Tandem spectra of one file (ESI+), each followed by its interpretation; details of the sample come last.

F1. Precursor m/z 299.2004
91.055 / 56% <C7H7+>
105.070 / 60% <C8H9+>
117.070 / 64% <C9H9+>
119.085 / 28%
128.062 / 34% <C10H8+•>
129.070 / 100% <C10H9+>
131.085 / 80% <C10H11+>
133.100 / 28%
141.070 / 39% <C11H9+>
143.085 / 94% <C11H11+>
145.101 / 51% <C11H13+>
155.085 / 72%
157.101 / 89% <C12H13+>
169.101 / 69% <C13H13+>
171.117 / 51% <C13H15+>
183.117 / 52% <C14H15+>
185.132 / 29% <C14H17+>
299.202 / 34% <C20H27O2+ (precursor)>
Annotation?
Composition C20H27O2+; not identified further. Retention time: 5.6 min.

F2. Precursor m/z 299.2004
91.055 / 33% <C7H7+>
93.070 / 30% <C7H9+>
105.070 / 25% <C8H9+>
117.070 / 38% <C9H9+>
119.085 / 29% <C9H11+>
128.061 / 43% <C10H8+•>
129.069 / 99% <C10H9+>
131.085 / 45% <C10H11+>
141.069 / 29% <C11H9+>
143.085 / 100% <C11H11+>
145.101 / 43% <C11H13+>
155.085 / 45% <C12H11+>
157.101 / 58% <C12H13+>
169.100 / 60% <C13H13+>
171.116 / 45%
183.116 / 37% <C14H15+>
185.132 / 24% <C14H17+>
299.199 / 27% <C20H27O2+ (precursor)>
Best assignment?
Composition C20H27O2+; not identified further. Retention time: 5.6 min.

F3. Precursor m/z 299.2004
91.054 / 41% <C7H7+>
93.070 / 23% <C7H9+>
105.070 / 39% <C8H9+>
117.070 / 52% <C9H9+>
119.085 / 37% <C9H11+>
128.062 / 43% <C10H8+•>
129.070 / 100% <C10H9+>
131.085 / 56% <C10H11+>
141.070 / 38% <C11H9+>
142.076 / 36%
143.086 / 71% <C11H11+>
145.101 / 32% <C11H13+>
155.086 / 52% <C12H11+>
157.101 / 54% <C12H13+>
159.117 / 25% <C12H15+>
169.101 / 53% <C13H13+>
171.117 / 50% <C13H15+>
183.117 / 30% <C14H15+>
Identity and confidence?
Composition C20H27O2+; not identified further. Retention time: 5.7 min.

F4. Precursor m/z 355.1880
79.055 / 17% <C6H7+>
93.070 / 15% <C7H9+>
105.069 / 9% <C8H9+>
109.099 / 10%
117.071 / 13% <C9H9+>
119.088 / 14%
121.065 / 12% <C8H9O+>
129.070 / 17% <C10H9+>
131.086 / 25% <C10H11+>
133.100 / 16% <C10H13+>
135.079 / 12% <C7H12NaO+>
143.086 / 16% <C11H11+>
157.100 / 11%
169.099 / 9%
337.179 / 20%
339.192 / 10%
353.175 / 12%
355.188 / 100% <C20H28NaO4+ (precursor)>
What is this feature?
Ion C20H28NaO4+, likely [M+Na]+ of C20H28O4; structure open. Retention time: 5.8 min.
Chance of each structure for C20H28O4 [M+Na]+: CC(C)(O)c1ccc2c(c1)C(O)CC1C(C)(C(=O)O)CCCC21C, p=0.06; Horminone, CC(C)C1=C(O)C2=C(C(=O)C1=O)C1(C)CCCC(C)(C)C1CC2O, p=0.05; none of these, p=0.89

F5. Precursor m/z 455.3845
83.088 / 3%
88.076 / 3% <C4H10NO+>
95.086 / 2% <C7H11+>
112.076 / 5% <C6H10NO+>
116.070 / 50% <C5H10NO2+>
117.071 / 3%
136.062 / 7%
158.081 / 33% <C7H12NO3+>
159.086 / 3%
245.225 / 3%
335.317 / 2%
352.317 / 3%
373.193 / 3%
378.300 / 22% <C23H40NO3+ loss of C3H11NO>
379.306 / 8%
396.310 / 38% <C23H42NO4+ loss of C3H9N>
397.314 / 10%
455.383 / 100% <C26H51N2O4+ (precursor)>
What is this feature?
Composition C26H51N2O4+; not identified further. Likely class: Carboxylic acids and derivatives. Retention time: 5.9 min.

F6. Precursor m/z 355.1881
81.070 / 10% <C6H9+>
91.055 / 18% <C7H7+>
93.070 / 18% <C7H9+>
105.071 / 14% <C8H9+>
117.070 / 18% <C9H9+>
119.085 / 20% <C9H11+>
129.071 / 16%
131.085 / 26% <C10H11+>
133.100 / 13% <C10H13+>
143.085 / 16% <C11H11+>
145.100 / 11%
155.086 / 12% <C12H11+>
157.100 / 14% <C12H13+>
159.116 / 12% <C12H15+>
169.101 / 15% <C13H13+>
337.178 / 10% <C20H26NaO3+ loss of H2O>
339.192 / 20%
355.187 / 100% <C20H28NaO4+ (precursor)>
Which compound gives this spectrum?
Ion C20H28NaO4+, likely [M+Na]+ of C20H28O4; structure open. Retention time: 6.1 min.
Chance of each structure for C20H28O4 [M+Na]+: CCCCCC(O)C=CC1C=CC(=O)C1=CC=CCCCC(=O)O, p=0.20; CCCCCC=CCC1C=CC(=O)C1=CC1OC1CCCC(=O)O, p=0.11; Delta(12)-prostaglandin J3, CCC=CCC(O)CC=C1C(=O)C=CC1CC=CCCCC(=O)O, p=0.11; CCCCCC=CCC1(O)C=CC(=O)C1=CC=CCCCC(=O)O (in silico), p=0.06; none of these, p=0.52

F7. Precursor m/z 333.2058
91.054 / 50% <C7H7+>
93.070 / 35% <C7H9+>
97.065 / 35% <C6H9O+>
105.070 / 81% <C8H9+>
109.065 / 38% <C7H9O+>
117.070 / 55% <C9H9+>
119.086 / 56% <C9H11+>
125.059 / 59% <C7H9O2+>
129.070 / 77% <C10H9+>
131.085 / 60% <C10H11+>
133.100 / 36%
143.085 / 64% <C11H11+>
145.102 / 54% <C11H13+>
147.080 / 34% <C10H11O+>
149.096 / 100% <C10H13O+>
155.084 / 36%
157.101 / 50% <C12H13+>
197.133 / 40% <C15H17+>
What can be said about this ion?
Composition C20H29O4+; not identified further. Retention time: 6.1 min.

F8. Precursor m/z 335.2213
81.071 / 41%
91.055 / 84% <C7H7+>
93.070 / 56% <C7H9+>
105.069 / 50% <C8H9+>
107.049 / 38% <C7H7O+>
117.070 / 82% <C9H9+>
119.086 / 70% <C9H11+>
121.065 / 42% <C8H9O+>
125.059 / 43% <C7H9O2+>
129.070 / 81% <C10H9+>
131.085 / 100% <C10H11+>
133.101 / 54% <C10H13+>
143.085 / 59% <C11H11+>
145.101 / 68% <C11H13+>
149.096 / 50% <C10H13O+>
155.085 / 47% <C12H11+>
157.100 / 64% <C12H13+>
169.100 / 43%
Identity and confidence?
Ion C20H31O4+, likely [M+H]+ of C20H30O4; structure open. Retention time: 6.2 min.

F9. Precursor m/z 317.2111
79.055 / 45% <C6H7+>
91.054 / 100% <C7H7+>
93.070 / 43% <C7H9+>
105.070 / 91% <C8H9+>
107.049 / 52% <C7H7O+>
117.070 / 83% <C9H9+>
119.086 / 57% <C9H11+>
121.065 / 42% <C8H9O+>
129.069 / 63% <C10H9+>
131.085 / 95% <C10H11+>
133.064 / 62% <C9H9O+>
133.101 / 47% <C10H13+>
143.085 / 49% <C11H11+>
145.065 / 73% <C10H9O+>
145.101 / 53% <C11H13+>
147.080 / 52% <C10H11O+>
155.085 / 42%
159.080 / 87% <C11H11O+>
Identity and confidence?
Composition C20H29O3+; not identified further. Retention time: 6.5 min.

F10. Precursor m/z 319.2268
79.055 / 48% <C6H7+>
91.054 / 100% <C7H7+>
93.070 / 78% <C7H9+>
105.071 / 54% <C8H9+>
109.064 / 33% <C7H9O+>
117.070 / 70% <C9H9+>
119.084 / 42%
128.062 / 36% <C10H8+•>
129.069 / 51% <C10H9+>
131.086 / 82% <C10H11+>
133.102 / 38% <C10H13+>
141.069 / 48% <C11H9+>
143.084 / 57%
145.100 / 54%
155.085 / 44% <C12H11+>
157.100 / 41%
171.116 / 28% <C13H15+>
183.117 / 29%
What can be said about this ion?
Composition C20H31O3+; not identified further. Retention time: 6.7 min.

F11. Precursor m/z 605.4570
95.086 / 9% <C7H11+>
105.071 / 11% <C8H9+>
107.086 / 11% <C8H11+>
119.085 / 13% <C9H11+>
121.101 / 10% <C9H13+>
131.085 / 18% <C10H11+>
143.086 / 12% <C11H11+>
145.101 / 13% <C11H13+>
157.101 / 10% <C12H13+>
161.132 / 10% <C12H17+>
169.100 / 10% <C13H13+>
171.116 / 10%
175.148 / 11% <C13H19+>
201.164 / 9% <C15H21+>
239.180 / 10% <C18H23+>
303.231 / 15%
477.372 / 10% <C33H49O2+>
605.456 / 100% <C40H61O4+ (precursor)>
What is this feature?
Composition C40H61O4+; not identified further. Retention time: 7.0 min.

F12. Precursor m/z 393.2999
95.087 / 1%
107.086 / 1% <C8H11+>
123.079 / 1%
149.131 / 1%
152.086 / 1%
157.102 / 1%
165.091 / 2% <C10H13O2+>
165.130 / 1%
194.134 / 1%
195.139 / 1%
333.277 / 1%
347.293 / 2%
365.304 / 1%
375.289 / 21% <C24H39O3+ loss of H2O>
376.292 / 6%
393.299 / 100% <C24H41O4+ (precursor)>
What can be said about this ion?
Ion C24H41O4+, likely [M+H]+ of C24H40O4; structure open. Retention time: 7.5 min.

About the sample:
Organisms in the study include: Ulva, Gracilaria, Asparagopsis, Halymenia
Mass spectrometer: maXis
Preparation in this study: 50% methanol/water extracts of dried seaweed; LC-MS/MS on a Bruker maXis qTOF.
Material: seaweed thallus
Extract: 50% methanol/water
Data set: Macroalgae samples from Kona, HI
Repository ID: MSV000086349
